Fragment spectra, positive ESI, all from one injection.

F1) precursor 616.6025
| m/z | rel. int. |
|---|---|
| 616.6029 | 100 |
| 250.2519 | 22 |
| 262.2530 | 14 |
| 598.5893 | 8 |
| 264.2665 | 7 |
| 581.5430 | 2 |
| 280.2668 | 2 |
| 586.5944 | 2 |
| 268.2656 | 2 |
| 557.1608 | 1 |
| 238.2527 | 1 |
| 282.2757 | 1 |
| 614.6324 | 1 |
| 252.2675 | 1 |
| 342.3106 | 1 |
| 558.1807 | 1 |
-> Composition C41H78NO2+; not identified further. Class: Fatty Acyls. RT 497 s.
Assigned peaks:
- m/z 238.2527 C16H32N+
- m/z 250.2519 C17H32N+
- m/z 262.2530 C18H32N+
- m/z 586.5944 C40H76NO+
- m/z 598.5893 C41H76NO+
- m/z 616.6029 precursor

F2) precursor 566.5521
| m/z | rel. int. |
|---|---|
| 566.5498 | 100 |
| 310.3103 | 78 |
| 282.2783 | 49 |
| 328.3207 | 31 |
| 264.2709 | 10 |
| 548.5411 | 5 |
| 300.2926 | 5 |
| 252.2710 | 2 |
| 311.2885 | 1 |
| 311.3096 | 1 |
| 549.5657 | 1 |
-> Ion C36H72NO3+, likely [M+H]+ of C36H71NO3; structure open. Class: Fatty Acyls. RT 483 s.
Structure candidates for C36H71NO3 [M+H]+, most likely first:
- 0.06 N-hexadecanoyl-N-(2-hydroxyethyl)octadecanamide, CCCCCCCCCCCCCCCCCC(=O)N(CCO)C(=O)CCCCCCCCCCCCCCC
- 0.03 CCCCCCCCCCCCCCCCCC(=O)NCCOC(=O)CCCCCCCCCCCCCCC (in silico)
- 0.03 CCCCCCCCCCCCCCCCCC(=O)OCCNC(=O)CCCCCCCCCCCCCCC (in silico)
- 0.88 not listed
Assigned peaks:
- m/z 282.2783 C18H36NO+
- m/z 310.3103 C20H40NO+
- m/z 328.3207 C20H42NO2+
- m/z 548.5411 C36H70NO2+
- m/z 566.5498 precursor

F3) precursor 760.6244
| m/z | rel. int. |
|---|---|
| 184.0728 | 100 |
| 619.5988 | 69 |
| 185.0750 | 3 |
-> Composition C43H87NO7P+; not identified further. Class: Glycerophospholipids. RT 497 s.
Assigned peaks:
- m/z 184.0728 C5H15NO4P+
- m/z 619.5988 C41H79O3+

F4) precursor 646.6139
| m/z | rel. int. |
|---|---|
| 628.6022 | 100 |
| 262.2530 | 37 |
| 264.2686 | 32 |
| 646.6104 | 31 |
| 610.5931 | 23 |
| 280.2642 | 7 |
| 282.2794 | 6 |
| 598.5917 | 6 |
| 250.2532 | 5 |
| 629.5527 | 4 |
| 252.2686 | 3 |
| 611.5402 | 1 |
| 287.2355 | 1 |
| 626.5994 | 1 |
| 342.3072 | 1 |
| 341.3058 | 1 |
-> [M+H]+ of Cer 42:3;O2, C42H79NO3 (rule-based lipid annotation). RT 486 s.
Assigned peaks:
- m/z 250.2532 C17H32N+
- m/z 262.2530 C18H32N+
- m/z 264.2686 C18H34N+
- m/z 280.2642 C18H34NO+
- m/z 282.2794 C18H36NO+
- m/z 598.5917 C41H76NO+
- m/z 610.5931 C42H76NO+
- m/z 628.6022 C42H78NO2+
- m/z 646.6104 precursor

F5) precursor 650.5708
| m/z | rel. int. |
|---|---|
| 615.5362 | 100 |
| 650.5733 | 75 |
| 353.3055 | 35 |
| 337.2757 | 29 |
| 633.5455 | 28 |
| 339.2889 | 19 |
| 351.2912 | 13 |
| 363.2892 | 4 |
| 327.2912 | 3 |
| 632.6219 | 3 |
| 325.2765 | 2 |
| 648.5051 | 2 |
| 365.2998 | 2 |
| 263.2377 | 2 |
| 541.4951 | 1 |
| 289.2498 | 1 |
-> Level 3: DG 37:3 | C40H72O5 | [M+NH4]+. Sum composition; the individual chains are not resolved. RT 476 s.
Assigned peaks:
- m/z 337.2757 C21H37O3+
- m/z 339.2889 C21H39O3+
- m/z 351.2912 C22H39O3+
- m/z 353.3055 C22H41O3+
- m/z 615.5362 C40H71O4+
- m/z 633.5455 C40H73O5+
- m/z 650.5733 precursor

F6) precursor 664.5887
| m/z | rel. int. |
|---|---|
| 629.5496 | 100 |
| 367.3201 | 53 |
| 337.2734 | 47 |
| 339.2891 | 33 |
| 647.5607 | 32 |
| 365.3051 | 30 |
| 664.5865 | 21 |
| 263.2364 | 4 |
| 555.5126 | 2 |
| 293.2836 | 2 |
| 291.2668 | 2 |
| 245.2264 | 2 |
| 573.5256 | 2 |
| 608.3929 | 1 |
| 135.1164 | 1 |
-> [M+NH4]+ of DG 38:3, C41H74O5 (rule-based lipid annotation). RT 489 s.
Assigned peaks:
- m/z 337.2734 C21H37O3+
- m/z 339.2891 C21H39O3+
- m/z 365.3051 C23H41O3+
- m/z 367.3201 C23H43O3+
- m/z 629.5496 C41H73O4+
- m/z 647.5607 C41H75O5+
- m/z 664.5865 precursor

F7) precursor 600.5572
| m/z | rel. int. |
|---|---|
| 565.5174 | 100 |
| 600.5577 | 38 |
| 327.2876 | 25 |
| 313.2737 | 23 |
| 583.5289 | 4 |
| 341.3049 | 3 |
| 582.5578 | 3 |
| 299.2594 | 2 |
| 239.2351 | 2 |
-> [M+NH4]+ of DG 16:0_17:0, C36H70O5 (rule-based lipid annotation). RT 488 s.
Assigned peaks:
- m/z 313.2737 C19H37O3+
- m/z 327.2876 C20H39O3+
- m/z 565.5174 C36H69O4+
- m/z 583.5289 C36H71O5+
- m/z 600.5577 precursor

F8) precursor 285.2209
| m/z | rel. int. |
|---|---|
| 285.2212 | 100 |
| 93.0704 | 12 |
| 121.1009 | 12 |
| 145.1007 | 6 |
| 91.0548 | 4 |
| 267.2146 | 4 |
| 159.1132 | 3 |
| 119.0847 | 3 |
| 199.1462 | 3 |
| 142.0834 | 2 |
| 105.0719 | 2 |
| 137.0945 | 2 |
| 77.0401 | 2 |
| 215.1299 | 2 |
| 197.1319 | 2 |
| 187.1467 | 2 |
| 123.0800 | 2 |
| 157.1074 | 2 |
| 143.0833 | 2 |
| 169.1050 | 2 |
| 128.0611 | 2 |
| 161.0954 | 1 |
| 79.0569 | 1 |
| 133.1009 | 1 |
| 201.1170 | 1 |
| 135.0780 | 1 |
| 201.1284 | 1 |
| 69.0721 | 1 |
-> Composition C20H29O+; not identified further. RT 478 s.
Structure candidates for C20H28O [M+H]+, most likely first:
- 0.28 Lynestrenol, C#CC1(O)CCC2C3CCC4=CCCCC4C3CCC21C
- 0.07 3,4-didehydro retinol, CC(C=CC1=C(C)C=CCC1(C)C)=CC=CC(C)=CCO
- 0.06 Cingestol, C#CC1(O)CCC2C3CC=C4CCCCC4C3CCC21C
- 0.05 CC12C=CCC1C1CCC3=CC(=O)CCCC3(C)C1CC2
- 0.54 not listed
Assigned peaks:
- m/z 91.0548 C7H7+
- m/z 93.0704 C7H9+
- m/z 119.0847 C9H11+
- m/z 121.1009 C9H13+
- m/z 123.0800 C8H11O+
- m/z 128.0611 C10H8+•
- m/z 133.1009 C10H13+
- m/z 145.1007 C11H13+
- m/z 161.0954 C11H13O+
- m/z 197.1319 C15H17+
- m/z 201.1284 C14H17O+
- m/z 285.2212 precursor

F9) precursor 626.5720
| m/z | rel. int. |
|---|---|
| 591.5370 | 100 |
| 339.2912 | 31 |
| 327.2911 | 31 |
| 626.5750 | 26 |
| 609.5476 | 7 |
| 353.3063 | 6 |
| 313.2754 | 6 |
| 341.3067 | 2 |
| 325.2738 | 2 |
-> DG 17:0_18:1, C38H72O5, [M+NH4]+; diacylglycerol by its class-specific fragments. RT 493 s.
Assigned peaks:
- m/z 313.2754 C19H37O3+
- m/z 327.2911 C20H39O3+
- m/z 339.2912 C21H39O3+
- m/z 353.3063 C22H41O3+
- m/z 591.5370 C38H71O4+
- m/z 609.5476 C38H73O5+
- m/z 626.5750 precursor

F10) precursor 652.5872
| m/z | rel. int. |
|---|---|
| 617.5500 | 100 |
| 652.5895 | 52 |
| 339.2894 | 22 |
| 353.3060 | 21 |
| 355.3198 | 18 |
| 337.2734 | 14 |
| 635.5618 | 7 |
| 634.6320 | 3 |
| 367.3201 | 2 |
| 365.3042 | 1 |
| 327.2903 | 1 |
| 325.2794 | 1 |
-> Fragments are those of a diacylglycerol. Mass fits DG 37:2, C40H74O5, as [M+NH4]+. Sum composition; the individual chains are not resolved. RT 499 s.
Assigned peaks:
- m/z 337.2734 C21H37O3+
- m/z 339.2894 C21H39O3+
- m/z 353.3060 C22H41O3+
- m/z 355.3198 C22H43O3+
- m/z 617.5500 C40H73O4+
- m/z 635.5618 C40H75O5+
- m/z 652.5895 precursor

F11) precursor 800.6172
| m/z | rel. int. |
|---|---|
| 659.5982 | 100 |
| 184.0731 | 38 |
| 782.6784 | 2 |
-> Composition C45H87NO8P+; not identified further. Class: Glycerophospholipids. RT 480 s.
Assigned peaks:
- m/z 184.0731 C5H15NO4P+
- m/z 659.5982 C43H79O4+

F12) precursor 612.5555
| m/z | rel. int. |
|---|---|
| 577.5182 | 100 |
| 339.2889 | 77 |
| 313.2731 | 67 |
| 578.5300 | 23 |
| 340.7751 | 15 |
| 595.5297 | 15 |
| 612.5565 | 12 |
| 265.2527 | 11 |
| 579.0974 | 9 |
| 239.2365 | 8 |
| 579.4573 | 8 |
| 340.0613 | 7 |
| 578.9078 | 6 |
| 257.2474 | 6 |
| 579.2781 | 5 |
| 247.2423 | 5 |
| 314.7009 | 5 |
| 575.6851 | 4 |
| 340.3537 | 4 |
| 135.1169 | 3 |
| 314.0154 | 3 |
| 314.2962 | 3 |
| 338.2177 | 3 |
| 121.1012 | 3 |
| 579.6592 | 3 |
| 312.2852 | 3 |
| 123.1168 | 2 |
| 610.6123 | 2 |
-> DG 16:0_18:1, C37H70O5, [M+NH4]+; diacylglycerol by its class-specific fragments. RT 476 s.
Assigned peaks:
- m/z 239.2365 C16H31O+
- m/z 247.2423 C18H31+
- m/z 257.2474 C16H33O2+
- m/z 265.2527 C18H33O+
- m/z 313.2731 C19H37O3+
- m/z 339.2889 C21H39O3+
- m/z 577.5182 C37H69O4+
- m/z 595.5297 C37H71O5+
- m/z 612.5565 precursor

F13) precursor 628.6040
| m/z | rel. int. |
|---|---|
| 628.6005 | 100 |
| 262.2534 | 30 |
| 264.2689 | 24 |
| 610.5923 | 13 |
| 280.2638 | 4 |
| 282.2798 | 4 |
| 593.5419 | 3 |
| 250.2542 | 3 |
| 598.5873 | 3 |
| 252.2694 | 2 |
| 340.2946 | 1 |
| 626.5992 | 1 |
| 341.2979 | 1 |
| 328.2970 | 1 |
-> Composition C42H78NO2+; not identified further. RT 485 s.
Assigned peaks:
- m/z 250.2542 C17H32N+
- m/z 252.2694 C17H34N+
- m/z 262.2534 C18H32N+
- m/z 264.2689 C18H34N+
- m/z 280.2638 C18H34NO+
- m/z 282.2798 C18H36NO+
- m/z 610.5923 C42H76NO+
- m/z 628.6005 precursor

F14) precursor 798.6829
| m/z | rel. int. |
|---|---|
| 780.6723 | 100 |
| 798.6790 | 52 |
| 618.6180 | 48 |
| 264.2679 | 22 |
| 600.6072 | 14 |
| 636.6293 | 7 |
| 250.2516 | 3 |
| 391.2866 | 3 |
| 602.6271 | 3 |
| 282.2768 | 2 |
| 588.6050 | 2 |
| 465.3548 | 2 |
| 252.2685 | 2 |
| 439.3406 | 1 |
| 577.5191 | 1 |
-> Ion C47H92NO8+, likely [M+H]+ of C47H91NO8; structure open. Class: Sphingolipids. RT 490 s.
Assigned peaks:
- m/z 264.2679 C18H34N+
- m/z 600.6072 C41H78NO+
- m/z 618.6180 C41H80NO2+
- m/z 636.6293 C41H82NO3+
- m/z 780.6723 C47H90NO7+
- m/z 798.6790 precursor

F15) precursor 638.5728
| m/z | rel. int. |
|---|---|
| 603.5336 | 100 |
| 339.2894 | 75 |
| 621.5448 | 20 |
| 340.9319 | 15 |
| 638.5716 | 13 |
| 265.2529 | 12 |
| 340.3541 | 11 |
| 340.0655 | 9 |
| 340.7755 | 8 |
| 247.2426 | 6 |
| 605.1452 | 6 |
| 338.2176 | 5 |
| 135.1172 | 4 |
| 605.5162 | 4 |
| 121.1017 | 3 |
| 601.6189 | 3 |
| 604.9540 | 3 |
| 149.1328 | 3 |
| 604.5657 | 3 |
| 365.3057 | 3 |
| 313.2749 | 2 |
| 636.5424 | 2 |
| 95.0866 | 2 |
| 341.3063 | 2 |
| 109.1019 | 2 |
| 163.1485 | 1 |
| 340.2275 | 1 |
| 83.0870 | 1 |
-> Lipid: DG 18:1_18:1 (C39H72O5, [M+NH4]+). Double-bond positions are not determined. RT 481 s.
Assigned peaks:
- m/z 247.2426 C18H31+
- m/z 265.2529 C18H33O+
- m/z 339.2894 C21H39O3+
- m/z 603.5336 C39H71O4+
- m/z 621.5448 C39H73O5+
- m/z 638.5716 precursor

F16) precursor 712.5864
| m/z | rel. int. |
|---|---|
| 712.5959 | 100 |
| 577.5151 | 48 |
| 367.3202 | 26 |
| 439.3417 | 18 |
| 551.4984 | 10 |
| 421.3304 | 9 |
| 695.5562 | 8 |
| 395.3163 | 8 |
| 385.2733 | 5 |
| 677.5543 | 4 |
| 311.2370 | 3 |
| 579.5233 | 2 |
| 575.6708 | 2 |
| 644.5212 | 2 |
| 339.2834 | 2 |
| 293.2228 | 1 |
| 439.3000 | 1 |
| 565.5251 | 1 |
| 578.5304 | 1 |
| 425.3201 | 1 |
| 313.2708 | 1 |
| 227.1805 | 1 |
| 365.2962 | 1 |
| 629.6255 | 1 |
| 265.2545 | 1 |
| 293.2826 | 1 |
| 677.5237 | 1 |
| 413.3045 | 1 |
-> Lipid: DG 20:1_22:6 (C45H74O5, [M+NH4]+). Double-bond positions are not determined. RT 484 s.
Assigned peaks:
- m/z 311.2370 C22H31O+
- m/z 367.3202 C23H43O3+
- m/z 385.2733 C25H37O3+
- m/z 395.3163 C24H43O4+
- m/z 421.3304 C26H45O4+
- m/z 439.3417 C26H47O5+
- m/z 677.5543 C45H73O4+
- m/z 712.5959 precursor

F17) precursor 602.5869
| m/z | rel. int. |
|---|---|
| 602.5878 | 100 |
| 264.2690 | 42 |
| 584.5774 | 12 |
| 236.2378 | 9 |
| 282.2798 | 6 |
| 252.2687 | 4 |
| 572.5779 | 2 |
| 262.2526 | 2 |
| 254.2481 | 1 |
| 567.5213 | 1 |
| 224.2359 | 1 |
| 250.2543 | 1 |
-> Composition C40H76NO2+; not identified further. Class: Sphingolipids. RT 481 s.
Assigned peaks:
- m/z 236.2378 C16H30N+
- m/z 252.2687 C17H34N+
- m/z 262.2526 C18H32N+
- m/z 264.2690 C18H34N+
- m/z 282.2798 C18H36NO+
- m/z 572.5779 C39H74NO+
- m/z 584.5774 C40H74NO+
- m/z 602.5878 precursor

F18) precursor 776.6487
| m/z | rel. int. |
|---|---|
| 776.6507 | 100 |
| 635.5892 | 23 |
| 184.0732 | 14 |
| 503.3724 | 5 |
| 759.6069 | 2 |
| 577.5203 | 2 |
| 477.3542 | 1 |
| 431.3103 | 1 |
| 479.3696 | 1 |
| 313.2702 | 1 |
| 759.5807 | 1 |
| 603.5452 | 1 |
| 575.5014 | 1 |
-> Lipid: PC O-36:0 (C44H90NO7P, [M+H]+). Only the total of carbons and double bonds is known. RT 497 s.
Assigned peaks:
- m/z 184.0732 C5H15NO4P+
- m/z 776.6507 precursor

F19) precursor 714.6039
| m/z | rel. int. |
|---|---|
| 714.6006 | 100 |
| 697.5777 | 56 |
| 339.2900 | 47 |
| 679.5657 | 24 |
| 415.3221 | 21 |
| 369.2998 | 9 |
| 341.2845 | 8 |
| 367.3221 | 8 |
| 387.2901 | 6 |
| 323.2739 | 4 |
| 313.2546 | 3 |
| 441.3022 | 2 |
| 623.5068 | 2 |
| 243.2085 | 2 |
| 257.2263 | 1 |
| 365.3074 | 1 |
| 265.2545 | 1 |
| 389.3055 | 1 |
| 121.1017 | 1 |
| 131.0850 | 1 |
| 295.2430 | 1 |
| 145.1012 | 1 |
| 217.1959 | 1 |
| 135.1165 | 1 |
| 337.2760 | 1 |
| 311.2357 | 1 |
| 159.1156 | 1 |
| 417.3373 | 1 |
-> DG 18:1_24:5, C45H76O5, [M+NH4]+; diacylglycerol by its class-specific fragments. RT 487 s.
Assigned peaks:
- m/z 313.2546 C22H33O+
- m/z 323.2739 C24H35+
- m/z 339.2900 C21H39O3+
- m/z 341.2845 C24H37O+
- m/z 367.3221 C23H43O3+
- m/z 369.2998 C22H41O4+
- m/z 387.2901 C25H39O3+
- m/z 415.3221 C27H43O3+
- m/z 679.5657 C45H75O4+
- m/z 697.5777 C45H77O5+
- m/z 714.6006 precursor

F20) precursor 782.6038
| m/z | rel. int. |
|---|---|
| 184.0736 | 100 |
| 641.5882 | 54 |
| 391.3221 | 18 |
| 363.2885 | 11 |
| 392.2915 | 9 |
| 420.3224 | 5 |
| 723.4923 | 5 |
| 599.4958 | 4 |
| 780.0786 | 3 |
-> The ion is best explained as C45H85NO7P+. RT 480 s.
Assigned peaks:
- m/z 184.0736 C5H15NO4P+
- m/z 363.2885 C23H39O3+
- m/z 391.3221 C25H43O3+
- m/z 392.2915 C20H43NO4P+
- m/z 420.3224 C22H47NO4P+
- m/z 641.5882 C43H77O3+

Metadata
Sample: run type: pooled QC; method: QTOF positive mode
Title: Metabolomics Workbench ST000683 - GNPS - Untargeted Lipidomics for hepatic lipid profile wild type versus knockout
